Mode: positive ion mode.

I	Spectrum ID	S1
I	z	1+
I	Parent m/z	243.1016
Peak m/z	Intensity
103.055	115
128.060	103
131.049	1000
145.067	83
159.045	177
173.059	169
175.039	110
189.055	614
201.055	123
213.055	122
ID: Composition C15H15O3+; not identified further. Likely class: Coumarins and derivatives. (p = 1.00). Elutes at 7.5 min.
Assigned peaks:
213.055 C13H9O3+ (loss of C2H6)
201.055 C12H9O3+ (loss of C3H6)
189.055 C11H9O3+ (loss of C4H6)
175.039 C10H7O3+ (loss of C5H8)
173.059 C11H9O2+ (loss of C4H6O)
159.045 C10H7O2+ (loss of C5H8O)
131.049 C9H7O+
103.055 C8H7+

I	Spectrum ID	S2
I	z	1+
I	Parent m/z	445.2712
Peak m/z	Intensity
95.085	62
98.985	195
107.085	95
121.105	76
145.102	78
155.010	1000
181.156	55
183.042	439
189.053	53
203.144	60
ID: Composition C23H42O6P+; not identified further. Another ion of the same compound would help confirm this. (p = 0.97). Elutes at 7.4 min.
Assigned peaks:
189.053 C4H14O6P+
183.042 C5H12O5P+
155.010 C3H8O5P+
145.102 C11H13+
107.085 C8H11+
98.985 H4O4P+
95.085 C7H11+

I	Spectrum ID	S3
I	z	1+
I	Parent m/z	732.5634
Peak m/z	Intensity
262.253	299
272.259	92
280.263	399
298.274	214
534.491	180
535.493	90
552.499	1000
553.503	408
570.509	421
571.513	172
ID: Ion C40H78NO10+, likely [M+H]+ of C40H77NO10; structure open. Likely class: Sphingolipids. (p = 0.99). Elutes at 9.6 min.
Assigned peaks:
570.509 C34H68NO5+
552.499 C34H66NO4+
298.274 C18H36NO2+
280.263 C18H34NO+
272.259 C16H34NO2+
262.253 C18H32N+

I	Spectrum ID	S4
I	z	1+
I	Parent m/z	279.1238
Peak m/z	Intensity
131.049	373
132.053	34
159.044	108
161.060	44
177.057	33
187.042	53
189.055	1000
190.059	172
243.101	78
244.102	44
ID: C15H18O5, seen as [M+H]+. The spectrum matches Meranzin, c12ccc(OC)c(CC(O)C(C)(C)O)c1oc(=O)cc2 (MSI level 2). Class: Phenylpropanoids and polyketides / Coumarins and derivatives. Elutes at 9.5 min.
Assigned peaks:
243.101 C15H15O3+ (loss of 2 H2O)
189.055 C11H9O3+ (loss of C4H10O2)
161.060 C10H9O2+
159.044 C10H7O2+
131.049 C9H7O+

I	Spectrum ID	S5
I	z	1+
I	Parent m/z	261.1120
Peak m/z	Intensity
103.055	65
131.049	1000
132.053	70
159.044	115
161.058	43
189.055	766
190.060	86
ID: Composition C15H17O4+; not identified further. (p = 1.00). Elutes at 8.8 min.
Assigned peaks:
189.055 C11H9O3+ (loss of C4H8O)
159.044 C10H7O2+
131.049 C9H7O+

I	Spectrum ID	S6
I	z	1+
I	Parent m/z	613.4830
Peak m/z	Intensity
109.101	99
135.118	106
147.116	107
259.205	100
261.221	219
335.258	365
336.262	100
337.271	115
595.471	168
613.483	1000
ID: Ion C39H65O5+, likely [M+H]+ of C39H64O5; structure open. Likely class: Glycerolipids. (p = 0.95). Elutes at 10.1 min.
Assigned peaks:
613.483 C39H65O5+ precursor
595.471 C39H63O4+ (loss of H2O)
335.258 C21H35O3+
261.221 C18H29O+
259.205 C18H27O+
147.116 C11H15+
135.118 C10H15+
109.101 C8H13+

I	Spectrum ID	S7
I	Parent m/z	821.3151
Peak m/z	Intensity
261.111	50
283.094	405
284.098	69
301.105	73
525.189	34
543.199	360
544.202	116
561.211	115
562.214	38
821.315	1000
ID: Not annotated. Elutes at 7.5 min.

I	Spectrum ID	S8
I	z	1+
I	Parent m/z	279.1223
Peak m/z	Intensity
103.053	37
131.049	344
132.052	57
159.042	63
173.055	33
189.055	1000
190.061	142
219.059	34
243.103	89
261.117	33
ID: C15H18O5, seen as [M+H]+. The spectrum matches Meranzin, COc1ccc2ccc(=O)oc2c1CC(O)C(C)(C)O (MSI level 2). (Phenylpropanoids and polyketides > Coumarins and derivatives). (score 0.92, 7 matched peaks). Elutes at 10.2 min.
Assigned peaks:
189.055 C11H9O3+ (loss of C4H10O2)
131.049 C9H7O+

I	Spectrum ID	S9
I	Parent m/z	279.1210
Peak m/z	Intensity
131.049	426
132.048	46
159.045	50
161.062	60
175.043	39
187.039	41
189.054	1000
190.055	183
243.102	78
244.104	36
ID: No annotation. Elutes at 8.7 min.

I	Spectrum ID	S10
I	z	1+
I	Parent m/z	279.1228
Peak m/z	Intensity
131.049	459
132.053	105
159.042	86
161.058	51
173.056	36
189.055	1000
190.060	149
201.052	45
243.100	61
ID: Composition C15H19O5+; not identified further. Another ion of the same compound would help confirm this. (p = 0.93). Elutes at 10.3 min.
Assigned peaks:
189.055 C11H9O3+ (loss of C4H10O2)
131.049 C9H7O+

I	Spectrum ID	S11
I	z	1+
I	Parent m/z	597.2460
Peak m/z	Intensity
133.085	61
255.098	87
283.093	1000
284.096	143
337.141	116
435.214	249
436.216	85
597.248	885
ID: Ion C34H38NaO8+, likely [M+Na]+ of C34H38O8; structure open. (p = 0.97). Elutes at 8.1 min.
Assigned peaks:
597.248 C34H38NaO8+ precursor
435.214 C25H32NaO5+
337.141 C19H22NaO4+
283.093 C15H16NaO4+

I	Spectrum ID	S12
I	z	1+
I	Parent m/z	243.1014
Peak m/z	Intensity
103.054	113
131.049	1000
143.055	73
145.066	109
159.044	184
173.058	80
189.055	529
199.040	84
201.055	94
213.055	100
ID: Composition C15H15O3+; not identified further. Likely class: Coumarins and derivatives. (p = 1.00). Elutes at 8.1 min.
Assigned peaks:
213.055 C13H9O3+ (loss of C2H6)
201.055 C12H9O3+ (loss of C3H6)
189.055 C11H9O3+ (loss of C4H6)
159.044 C10H7O2+ (loss of C5H8O)
131.049 C9H7O+
103.054 C8H7+

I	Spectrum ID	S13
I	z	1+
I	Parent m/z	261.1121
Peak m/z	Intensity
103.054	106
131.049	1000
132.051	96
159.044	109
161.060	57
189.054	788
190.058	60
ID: Composition C15H17O4+; not identified further. (p = 1.00). Elutes at 8.2 min.
Assigned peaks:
189.054 C11H9O3+ (loss of C4H8O)
161.060 C10H9O2+
159.044 C10H7O2+
131.049 C9H7O+
103.054 C8H7+

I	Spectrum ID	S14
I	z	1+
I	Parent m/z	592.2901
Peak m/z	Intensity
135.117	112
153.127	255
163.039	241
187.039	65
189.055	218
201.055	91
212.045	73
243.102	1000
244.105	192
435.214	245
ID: Ion C34H42NO8+, likely [M+NH4]+ of C34H38O8; structure open. Another ion of the same compound would help confirm this. (p = 0.91). Elutes at 7.5 min.
Assigned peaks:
243.102 C15H15O3+
201.055 C12H9O3+
189.055 C11H9O3+
187.039 C11H7O3+
163.039 C9H7O3+
153.127 C10H17O+
135.117 C10H15+

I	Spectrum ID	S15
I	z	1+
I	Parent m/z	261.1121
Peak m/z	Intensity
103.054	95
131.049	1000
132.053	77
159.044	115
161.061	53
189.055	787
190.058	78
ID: Composition C15H17O4+; not identified further. Likely class: Coumarins and derivatives. (p = 1.00). Elutes at 7.7 min.
Assigned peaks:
189.055 C11H9O3+ (loss of C4H8O)
159.044 C10H7O2+
131.049 C9H7O+
103.054 C8H7+

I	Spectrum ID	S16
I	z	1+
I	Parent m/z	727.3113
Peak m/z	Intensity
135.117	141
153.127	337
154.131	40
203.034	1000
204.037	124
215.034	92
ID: Composition C42H47O11+; not identified further. Likely class: Coumarins and derivatives. (p = 0.93). Elutes at 8.0 min.
Assigned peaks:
215.034 C12H7O4+
203.034 C11H7O4+
153.127 C10H17O+
135.117 C10H15+

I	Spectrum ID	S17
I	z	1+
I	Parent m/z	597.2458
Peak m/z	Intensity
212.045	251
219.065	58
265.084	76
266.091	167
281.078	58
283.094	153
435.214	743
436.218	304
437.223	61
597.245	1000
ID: Ion C34H38NaO8+, likely [M+Na]+ of C34H38O8; structure open. Likely class: Coumarins and derivatives. (p = 0.97). Elutes at 7.5 min.
Assigned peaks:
597.245 C34H38NaO8+ precursor
435.214 C25H32NaO5+
283.094 C15H16NaO4+
281.078 C15H14NaO4+
266.091 C15H15NaO3+•
265.084 C15H14NaO3+
219.065 C12H11O4+
212.045 C11H9NaO3+•

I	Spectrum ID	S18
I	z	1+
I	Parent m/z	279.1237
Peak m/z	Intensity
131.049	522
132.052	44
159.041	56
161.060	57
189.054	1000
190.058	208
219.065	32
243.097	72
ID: Neutral formula C15H18O5 ([M+H]+); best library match Meranzin, SMILES COc1ccc2ccc(=O)oc2c1CC(O)C(C)(C)O. Class: Phenylpropanoids and polyketides / Coumarins and derivatives. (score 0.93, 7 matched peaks). Elutes at 8.9 min.
Assigned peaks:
189.054 C11H9O3+ (loss of C4H10O2)
161.060 C10H9O2+
131.049 C9H7O+

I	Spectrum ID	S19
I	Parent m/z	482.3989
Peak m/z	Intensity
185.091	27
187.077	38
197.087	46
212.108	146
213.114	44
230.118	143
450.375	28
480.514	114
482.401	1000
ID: Unassigned. Elutes at 10.0 min.

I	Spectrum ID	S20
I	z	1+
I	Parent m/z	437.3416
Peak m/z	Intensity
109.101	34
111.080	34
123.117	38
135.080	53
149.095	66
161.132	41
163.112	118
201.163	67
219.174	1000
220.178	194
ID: Composition C30H45O2+; not identified further. Likely class: Prenol lipids. (p = 1.00). Elutes at 8.6 min.
Assigned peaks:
219.174 C15H23O+
201.163 C15H21+
163.112 C11H15O+
161.132 C12H17+
149.095 C10H13O+
135.080 C9H11O+

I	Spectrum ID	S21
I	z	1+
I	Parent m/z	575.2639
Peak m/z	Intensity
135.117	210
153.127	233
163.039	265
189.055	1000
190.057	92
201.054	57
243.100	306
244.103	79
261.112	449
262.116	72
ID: Composition C34H39O8+; not identified further. Another ion of the same compound would help confirm this. (p = 0.96). Elutes at 8.1 min.
Assigned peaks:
261.112 C15H17O4+
201.054 C12H9O3+
189.055 C11H9O3+
163.039 C9H7O3+
153.127 C10H17O+
135.117 C10H15+

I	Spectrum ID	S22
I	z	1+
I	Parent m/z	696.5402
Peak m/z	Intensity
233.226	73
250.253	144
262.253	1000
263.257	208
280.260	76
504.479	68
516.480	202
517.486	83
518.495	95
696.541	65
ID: Ion C40H74NO8+, likely [M+H]+ of C40H73NO8; structure open. Likely class: Sphingolipids. (p = 0.99). Elutes at 10.0 min.
Assigned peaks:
696.541 C40H74NO8+ precursor
504.479 C33H62NO2+
262.253 C18H32N+
250.253 C17H32N+
233.226 C17H29+

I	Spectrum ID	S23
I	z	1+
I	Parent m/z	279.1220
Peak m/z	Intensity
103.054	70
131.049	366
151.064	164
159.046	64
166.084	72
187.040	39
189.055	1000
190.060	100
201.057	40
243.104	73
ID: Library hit: Meranzin; C15H18O5; [M+H]+; COc1ccc2ccc(=O)oc2c1CC(O)C(C)(C)O. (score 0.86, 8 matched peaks). Elutes at 8.4 min.
Assigned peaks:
189.055 C11H9O3+ (loss of C4H10O2)
131.049 C9H7O+

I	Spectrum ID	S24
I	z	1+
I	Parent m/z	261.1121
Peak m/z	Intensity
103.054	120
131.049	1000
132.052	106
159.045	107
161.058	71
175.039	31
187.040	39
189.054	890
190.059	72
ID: Composition C15H17O4+; not identified further. (p = 1.00). Elutes at 8.3 min.
Assigned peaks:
189.054 C11H9O3+ (loss of C4H8O)
159.045 C10H7O2+
131.049 C9H7O+
103.054 C8H7+

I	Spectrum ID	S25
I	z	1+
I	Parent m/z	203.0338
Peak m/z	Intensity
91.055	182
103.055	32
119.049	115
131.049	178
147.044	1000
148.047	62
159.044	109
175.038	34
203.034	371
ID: Composition C11H7O4+; not identified further. (p = 1.00). Elutes at 8.0 min.
Assigned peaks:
203.034 C11H7O4+ precursor
159.044 C10H7O2+ (loss of CO2)
147.044 C9H7O2+ (loss of C2O2)
131.049 C9H7O+ (loss of C2O3)
119.049 C8H7O+ (loss of C3O3)

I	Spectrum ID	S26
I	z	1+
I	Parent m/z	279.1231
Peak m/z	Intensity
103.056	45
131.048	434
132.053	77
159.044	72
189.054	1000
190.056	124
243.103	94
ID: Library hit: Meranzin; C15H18O5; [M+H]+; COc1ccc2ccc(=O)oc2c1CC(O)C(C)(C)O. Elutes at 8.8 min.
Assigned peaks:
189.054 C11H9O3+ (loss of C4H10O2)
159.044 C10H7O2+
131.048 C9H7O+

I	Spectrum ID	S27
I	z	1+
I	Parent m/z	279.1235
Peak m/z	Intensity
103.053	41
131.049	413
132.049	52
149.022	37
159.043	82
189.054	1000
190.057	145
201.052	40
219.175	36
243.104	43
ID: Neutral formula C15H18O5 ([M+H]+); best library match Meranzin, SMILES COc1ccc2ccc(=O)oc2c1CC(O)C(C)(C)O. Compound class: Phenylpropanoids and polyketides / Coumarins and derivatives. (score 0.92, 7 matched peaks). Elutes at 10.4 min.
Assigned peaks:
189.054 C11H9O3+ (loss of C4H10O2)
159.043 C10H7O2+
131.049 C9H7O+

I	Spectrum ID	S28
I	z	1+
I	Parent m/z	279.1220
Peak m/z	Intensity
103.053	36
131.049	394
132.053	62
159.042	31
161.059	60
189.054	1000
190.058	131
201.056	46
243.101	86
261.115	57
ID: Level 2: Meranzin | C15H18O5 | [M+H]+ | COc1ccc2ccc(=O)oc2c1CC(O)C(C)(C)O Isomers are not excluded. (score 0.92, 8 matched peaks). Elutes at 9.0 min.
Assigned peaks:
243.101 C15H15O3+ (loss of 2 H2O)
189.054 C11H9O3+ (loss of C4H10O2)
161.059 C10H9O2+
131.049 C9H7O+

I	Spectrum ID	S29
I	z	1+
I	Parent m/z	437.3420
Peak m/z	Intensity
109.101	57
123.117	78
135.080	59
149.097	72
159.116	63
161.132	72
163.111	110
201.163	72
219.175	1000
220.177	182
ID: Composition C30H45O2+; not identified further. Likely class: Prenol lipids. (p = 1.00). Elutes at 8.5 min.
Assigned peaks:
219.175 C15H23O+
201.163 C15H21+
163.111 C11H15O+
161.132 C12H17+
159.116 C12H15+
135.080 C9H11O+
123.117 C9H15+
109.101 C8H13+

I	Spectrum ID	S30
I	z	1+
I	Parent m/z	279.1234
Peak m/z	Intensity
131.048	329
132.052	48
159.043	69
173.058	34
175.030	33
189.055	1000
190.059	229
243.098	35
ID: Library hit: Meranzin; C15H18O5; [M+H]+; COc1ccc2ccc(=O)oc2c1CC(O)C(C)(C)O. Class: Phenylpropanoids and polyketides / Coumarins and derivatives. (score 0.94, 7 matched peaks). Elutes at 10.1 min.
Assigned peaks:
189.055 C11H9O3+ (loss of C4H10O2)
159.043 C10H7O2+
131.048 C9H7O+

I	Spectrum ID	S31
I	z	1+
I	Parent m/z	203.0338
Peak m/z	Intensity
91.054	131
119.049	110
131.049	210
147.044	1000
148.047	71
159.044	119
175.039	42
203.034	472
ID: Composition C11H7O4+; not identified further. Likely class: Coumarins and derivatives. (p = 1.00). Elutes at 8.0 min.
Assigned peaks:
203.034 C11H7O4+ precursor
175.039 C10H7O3+ (loss of CO)
159.044 C10H7O2+ (loss of CO2)
147.044 C9H7O2+ (loss of C2O2)
131.049 C9H7O+ (loss of C2O3)
119.049 C8H7O+ (loss of C3O3)

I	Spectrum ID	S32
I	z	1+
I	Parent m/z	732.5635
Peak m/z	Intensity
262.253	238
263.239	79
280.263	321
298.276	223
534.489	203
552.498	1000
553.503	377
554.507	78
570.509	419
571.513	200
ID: Ion C40H78NO10+, likely [M+H]+ of C40H77NO10; structure open. Likely class: Sphingolipids. (p = 0.99). Elutes at 9.7 min.
Assigned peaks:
570.509 C34H68NO5+
552.498 C34H66NO4+
534.489 C34H64NO3+
280.263 C18H34NO+
262.253 C18H32N+

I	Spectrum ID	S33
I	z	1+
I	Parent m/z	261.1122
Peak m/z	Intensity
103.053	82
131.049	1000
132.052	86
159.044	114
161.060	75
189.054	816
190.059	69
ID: Composition C15H17O4+; not identified further. (p = 1.00). Elutes at 7.7 min.
Assigned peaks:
189.054 C11H9O3+ (loss of C4H8O)
161.060 C10H9O2+
159.044 C10H7O2+
131.049 C9H7O+
103.053 C8H7+

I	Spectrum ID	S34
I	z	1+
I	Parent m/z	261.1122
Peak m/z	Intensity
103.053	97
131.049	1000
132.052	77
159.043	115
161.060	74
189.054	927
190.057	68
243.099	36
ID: Composition C15H17O4+; not identified further. Another ion of the same compound would help confirm this. (p = 0.98). Elutes at 8.8 min.
Assigned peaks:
189.054 C11H9O3+ (loss of C4H8O)
161.060 C10H9O2+
159.043 C10H7O2+
131.049 C9H7O+

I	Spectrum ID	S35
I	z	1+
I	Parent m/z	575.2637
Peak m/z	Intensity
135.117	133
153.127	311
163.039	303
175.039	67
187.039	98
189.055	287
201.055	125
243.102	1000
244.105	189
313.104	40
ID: Ion C34H39O8+, likely [M+H]+ of C34H38O8; structure open. Another ion of the same compound would help confirm this. (p = 0.91). Elutes at 7.5 min.
Assigned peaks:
243.102 C15H15O3+
201.055 C12H9O3+
189.055 C11H9O3+
187.039 C11H7O3+
175.039 C10H7O3+
163.039 C9H7O3+
153.127 C10H17O+
135.117 C10H15+

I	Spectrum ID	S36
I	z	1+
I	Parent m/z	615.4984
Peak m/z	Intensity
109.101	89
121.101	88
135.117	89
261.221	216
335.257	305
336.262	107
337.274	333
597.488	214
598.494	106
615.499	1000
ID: Ion formula probably C39H67O5+. Elutes at 10.5 min.
Assigned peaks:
615.499 C39H67O5+ precursor
597.488 C39H65O4+ (loss of H2O)
337.274 C21H37O3+
261.221 C18H29O+
135.117 C10H15+
121.101 C9H13+
109.101 C8H13+

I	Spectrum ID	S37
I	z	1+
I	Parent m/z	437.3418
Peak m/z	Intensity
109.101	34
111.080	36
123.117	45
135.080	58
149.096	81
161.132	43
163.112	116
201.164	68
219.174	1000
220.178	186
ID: Composition C30H45O2+; not identified further. (p = 1.00). Elutes at 8.6 min.
Assigned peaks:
219.174 C15H23O+
201.164 C15H21+
163.112 C11H15O+
161.132 C12H17+
149.096 C10H13O+
135.080 C9H11O+
123.117 C9H15+

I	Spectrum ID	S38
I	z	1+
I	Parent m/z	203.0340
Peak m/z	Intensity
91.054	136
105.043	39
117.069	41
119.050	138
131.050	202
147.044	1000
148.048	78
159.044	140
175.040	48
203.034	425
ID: Composition C11H7O4+; not identified further. Likely class: Coumarins and derivatives. (p = 1.00). Elutes at 8.0 min.
Assigned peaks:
203.034 C11H7O4+ precursor
159.044 C10H7O2+ (loss of CO2)
147.044 C9H7O2+ (loss of C2O2)
131.050 C9H7O+ (loss of C2O3)
119.050 C8H7O+ (loss of C3O3)

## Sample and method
Source given for the study: food metagenome
Instrument: maXis
Study design: A broad survey of food and beverage samples (plant, animal, fungal, complex foods and drinks) profiled by untargeted LC-MS/MS after a standard ethanol extraction. The design is a reference catalogue of many food types rather than a controlled intervention.
Sample metadata: setting: solid material, frozen; extract: ethanol-water (19:1); method: C18 reverse phase UHPLC, ESI positive, Bruker maXis impact HD; material: Orange_peel; food category: food_source_plant
Project: GFOP - Food - Beverage - Data set 1
